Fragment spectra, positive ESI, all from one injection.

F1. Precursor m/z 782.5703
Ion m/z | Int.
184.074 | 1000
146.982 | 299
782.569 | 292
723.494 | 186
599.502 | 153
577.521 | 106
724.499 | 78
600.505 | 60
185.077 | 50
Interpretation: Ion formula C42H82NNaO8P+; adduct and structure open. Likely class: Glycerophospholipids. Estimated probability 0.97. RT 456 s.
Peak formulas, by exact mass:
- 146.982 C2H5NaO4P+
- 723.494 C39H73NaO8P+ (C3H9N lost)
- 782.569 precursor

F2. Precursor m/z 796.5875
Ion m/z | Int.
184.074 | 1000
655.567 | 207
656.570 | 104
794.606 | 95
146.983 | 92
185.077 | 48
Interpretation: Ion formula C45H83NO8P+; adduct and structure open. Likely class: Glycerophospholipids. Estimated probability 1.00. RT 501 s.
Peak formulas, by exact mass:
- 655.567 C43H75O4+ (C2H8NO4P lost)
- 656.570 C39H79NO4P+ (C6H4O4 lost)

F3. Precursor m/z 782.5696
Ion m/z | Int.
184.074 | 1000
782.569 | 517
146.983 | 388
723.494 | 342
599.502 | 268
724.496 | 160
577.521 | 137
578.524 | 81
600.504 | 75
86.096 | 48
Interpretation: [M+Na]+ of C42H82NO8P. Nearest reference: PC 34:1; the fit is partial. (phosphatidylcholine). RT 728 s.
Peak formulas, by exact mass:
- 86.096 C5H12N+
- 146.983 C2H5NaO4P+
- 723.494 C39H73NaO8P+ (C3H9N lost)
- 782.569 precursor

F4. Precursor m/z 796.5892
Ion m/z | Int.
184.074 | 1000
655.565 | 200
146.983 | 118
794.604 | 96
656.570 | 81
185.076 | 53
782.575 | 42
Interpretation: Ion formula C45H83NO8P+; adduct and structure open. Likely class: Glycerophospholipids. Estimated probability 1.00. RT 506 s.
Peak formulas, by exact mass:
- 655.565 C43H75O4+ (C2H8NO4P lost)
- 782.575 C44H81NO8P+ (CH2 lost)

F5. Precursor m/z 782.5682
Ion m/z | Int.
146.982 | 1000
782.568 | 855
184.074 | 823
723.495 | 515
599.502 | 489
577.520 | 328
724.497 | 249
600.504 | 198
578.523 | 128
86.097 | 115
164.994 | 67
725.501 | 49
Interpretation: Ion formula C42H82NNaO8P+; adduct and structure open. Likely class: Glycerophospholipids. Estimated probability 1.00. RT 490 s.
Peak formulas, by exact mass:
- 86.097 C5H12N+
- 146.982 C2H5NaO4P+
- 723.495 C39H73NaO8P+ (C3H9N lost)
- 782.568 precursor

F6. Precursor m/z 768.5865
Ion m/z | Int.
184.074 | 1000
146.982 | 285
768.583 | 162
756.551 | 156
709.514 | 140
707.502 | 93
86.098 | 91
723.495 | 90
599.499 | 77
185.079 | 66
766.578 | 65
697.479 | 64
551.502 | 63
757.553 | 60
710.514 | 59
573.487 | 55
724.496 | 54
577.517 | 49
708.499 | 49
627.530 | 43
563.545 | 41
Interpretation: No annotation. RT 563 s.

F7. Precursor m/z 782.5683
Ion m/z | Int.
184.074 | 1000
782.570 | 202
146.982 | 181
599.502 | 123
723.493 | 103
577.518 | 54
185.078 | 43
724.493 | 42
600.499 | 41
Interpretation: Ion formula C42H82NNaO8P+; adduct and structure open. Likely class: Glycerophospholipids. Estimated probability 0.97. RT 440 s.
Peak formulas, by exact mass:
- 146.982 C2H5NaO4P+
- 600.499 C36H67NNaO4+ (C6H15O4P lost)
- 723.493 C39H73NaO8P+ (C3H9N lost)
- 724.493 C38H72NNaO8P+ (C4H10 lost)
- 782.570 precursor

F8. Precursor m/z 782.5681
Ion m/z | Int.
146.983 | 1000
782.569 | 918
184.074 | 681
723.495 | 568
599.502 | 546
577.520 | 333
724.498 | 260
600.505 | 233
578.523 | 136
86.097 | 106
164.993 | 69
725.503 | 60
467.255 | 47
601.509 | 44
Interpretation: Ion formula C42H82NNaO8P+; adduct and structure open. Likely class: Glycerophospholipids. Estimated probability 1.00. RT 539 s.
Peak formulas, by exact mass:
- 86.097 C5H12N+
- 146.983 C2H5NaO4P+
- 164.993 C2H7NaO5P+
- 467.255 C23H41NaO6P+
- 723.495 C39H73NaO8P+ (C3H9N lost)
- 782.569 precursor

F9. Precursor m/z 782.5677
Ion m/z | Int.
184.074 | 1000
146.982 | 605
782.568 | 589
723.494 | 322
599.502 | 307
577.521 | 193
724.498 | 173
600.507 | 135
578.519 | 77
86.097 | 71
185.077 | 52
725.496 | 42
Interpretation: Tentative: PC 34:1 (C42H82NO8P, [M+Na]+). Sum composition; the individual chains are not resolved. (phosphatidylcholine). RT 476 s.
Peak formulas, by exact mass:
- 86.097 C5H12N+
- 146.982 C2H5NaO4P+
- 723.494 C39H73NaO8P+ (C3H9N lost)
- 782.568 precursor

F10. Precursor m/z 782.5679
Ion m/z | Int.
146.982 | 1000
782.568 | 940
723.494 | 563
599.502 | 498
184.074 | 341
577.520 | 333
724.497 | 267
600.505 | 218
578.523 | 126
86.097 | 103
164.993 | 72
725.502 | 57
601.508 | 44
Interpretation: Likely formula C42H82NO8P ([M+Na]+, ion C42H82NNaO8P+). Likely class: Glycerophospholipids. Estimated probability 0.96. RT 499 s.
Peak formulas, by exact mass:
- 86.097 C5H12N+
- 146.982 C2H5NaO4P+
- 164.993 C2H7NaO5P+
- 723.494 C39H73NaO8P+ (C3H9N lost)
- 782.568 precursor

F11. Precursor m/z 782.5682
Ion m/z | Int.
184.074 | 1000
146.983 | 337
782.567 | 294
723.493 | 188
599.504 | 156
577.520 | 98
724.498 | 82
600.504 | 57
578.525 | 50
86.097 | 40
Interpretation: Ion formula C42H82NNaO8P+; adduct and structure open. Likely class: Glycerophospholipids. Estimated probability 0.97. RT 602 s.
Peak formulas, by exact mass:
- 86.097 C5H12N+
- 146.983 C2H5NaO4P+
- 723.493 C39H73NaO8P+ (C3H9N lost)
- 782.567 precursor

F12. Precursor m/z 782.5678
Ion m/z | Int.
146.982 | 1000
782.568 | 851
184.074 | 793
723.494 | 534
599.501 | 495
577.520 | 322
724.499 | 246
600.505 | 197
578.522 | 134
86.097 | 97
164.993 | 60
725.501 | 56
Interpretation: Ion formula C42H82NNaO8P+; adduct and structure open. Likely class: Glycerophospholipids. Estimated probability 1.00. RT 492 s.
Peak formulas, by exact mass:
- 86.097 C5H12N+
- 146.982 C2H5NaO4P+
- 164.993 C2H7NaO5P+
- 723.494 C39H73NaO8P+ (C3H9N lost)
- 782.568 precursor

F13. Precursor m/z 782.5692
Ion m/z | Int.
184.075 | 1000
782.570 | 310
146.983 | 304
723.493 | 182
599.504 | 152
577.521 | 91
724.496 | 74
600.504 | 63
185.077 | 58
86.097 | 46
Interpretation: Ion formula C42H82NNaO8P+; adduct and structure open. Likely class: Glycerophospholipids. Estimated probability 0.97. RT 458 s.
Peak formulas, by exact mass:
- 86.097 C5H12N+
- 146.983 C2H5NaO4P+
- 723.493 C39H73NaO8P+ (C3H9N lost)
- 782.570 precursor

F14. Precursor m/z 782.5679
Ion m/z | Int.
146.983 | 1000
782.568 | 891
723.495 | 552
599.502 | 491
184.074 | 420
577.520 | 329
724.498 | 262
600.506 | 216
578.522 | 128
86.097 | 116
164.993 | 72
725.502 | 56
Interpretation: Ion formula C42H82NNaO8P+; adduct and structure open. Likely class: Glycerophospholipids. Estimated probability 1.00. RT 508 s.
Peak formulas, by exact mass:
- 86.097 C5H12N+
- 146.983 C2H5NaO4P+
- 164.993 C2H7NaO5P+
- 723.495 C39H73NaO8P+ (C3H9N lost)
- 782.568 precursor

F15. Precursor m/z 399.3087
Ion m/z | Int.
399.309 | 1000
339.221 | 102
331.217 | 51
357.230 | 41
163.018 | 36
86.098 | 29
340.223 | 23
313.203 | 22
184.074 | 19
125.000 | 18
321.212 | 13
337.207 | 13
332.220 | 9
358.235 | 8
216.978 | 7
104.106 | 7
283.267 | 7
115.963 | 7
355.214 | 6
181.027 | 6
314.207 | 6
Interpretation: No confident match or formula. RT 454 s.

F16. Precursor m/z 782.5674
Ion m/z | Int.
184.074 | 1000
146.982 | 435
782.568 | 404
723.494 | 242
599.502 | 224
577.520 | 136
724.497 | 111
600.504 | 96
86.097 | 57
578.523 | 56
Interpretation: Ion formula C42H82NNaO8P+; adduct and structure open. Likely class: Glycerophospholipids. Estimated probability 0.97. RT 572 s.
Peak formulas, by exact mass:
- 86.097 C5H12N+
- 146.982 C2H5NaO4P+
- 723.494 C39H73NaO8P+ (C3H9N lost)
- 782.568 precursor

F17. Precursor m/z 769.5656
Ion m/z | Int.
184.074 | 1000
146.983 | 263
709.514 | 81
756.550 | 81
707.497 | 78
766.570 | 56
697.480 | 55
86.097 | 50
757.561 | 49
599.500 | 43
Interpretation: No annotation. RT 544 s.

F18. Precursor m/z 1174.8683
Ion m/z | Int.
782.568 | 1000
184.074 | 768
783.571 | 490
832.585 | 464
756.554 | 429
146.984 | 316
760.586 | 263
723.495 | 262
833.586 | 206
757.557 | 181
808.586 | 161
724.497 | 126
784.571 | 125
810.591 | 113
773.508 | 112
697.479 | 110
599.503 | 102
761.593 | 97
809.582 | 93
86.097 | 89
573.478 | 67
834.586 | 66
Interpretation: Not annotated. RT 530 s.

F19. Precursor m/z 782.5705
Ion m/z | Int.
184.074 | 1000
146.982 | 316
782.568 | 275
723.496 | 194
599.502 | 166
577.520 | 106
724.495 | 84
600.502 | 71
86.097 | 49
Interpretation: Ion formula C42H82NNaO8P+; adduct and structure open. Likely class: Glycerophospholipids. Estimated probability 0.97. RT 603 s.
Peak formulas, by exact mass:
- 86.097 C5H12N+
- 146.982 C2H5NaO4P+
- 723.496 C39H73NaO8P+ (C3H9N lost)
- 724.495 C38H72NNaO8P+ (C4H10 lost)
- 782.568 precursor

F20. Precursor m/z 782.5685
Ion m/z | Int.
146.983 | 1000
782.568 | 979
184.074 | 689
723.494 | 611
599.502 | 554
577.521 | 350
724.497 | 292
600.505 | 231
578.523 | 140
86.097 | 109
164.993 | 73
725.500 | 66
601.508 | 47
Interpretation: Ion formula C42H82NNaO8P+; adduct and structure open. Likely class: Glycerophospholipids. Estimated probability 1.00. RT 541 s.
Peak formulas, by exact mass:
- 86.097 C5H12N+
- 146.983 C2H5NaO4P+
- 164.993 C2H7NaO5P+
- 723.494 C39H73NaO8P+ (C3H9N lost)
- 782.568 precursor

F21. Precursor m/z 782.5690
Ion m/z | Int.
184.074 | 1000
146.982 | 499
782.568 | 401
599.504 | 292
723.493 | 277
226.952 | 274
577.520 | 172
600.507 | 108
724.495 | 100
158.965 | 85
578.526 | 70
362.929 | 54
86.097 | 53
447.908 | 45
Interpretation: Ion formula C42H82NNaO8P+; adduct and structure open. Likely class: Glycerophospholipids. Estimated probability 0.97. RT 730 s.
Peak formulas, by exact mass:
- 86.097 C5H12N+
- 146.982 C2H5NaO4P+
- 723.493 C39H73NaO8P+ (C3H9N lost)
- 782.568 precursor

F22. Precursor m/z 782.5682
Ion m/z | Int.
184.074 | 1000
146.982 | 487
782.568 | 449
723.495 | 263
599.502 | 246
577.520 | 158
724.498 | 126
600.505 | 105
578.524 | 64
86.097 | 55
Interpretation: Ion formula C42H82NNaO8P+; adduct and structure open. Likely class: Glycerophospholipids. Estimated probability 0.97. RT 571 s.
Peak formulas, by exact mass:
- 86.097 C5H12N+
- 146.982 C2H5NaO4P+
- 723.495 C39H73NaO8P+ (C3H9N lost)
- 782.568 precursor

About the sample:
Mass spectrometer: impact
This injection: a blank or control run
Method: C18 RP-UHPLC positive maXis Impact
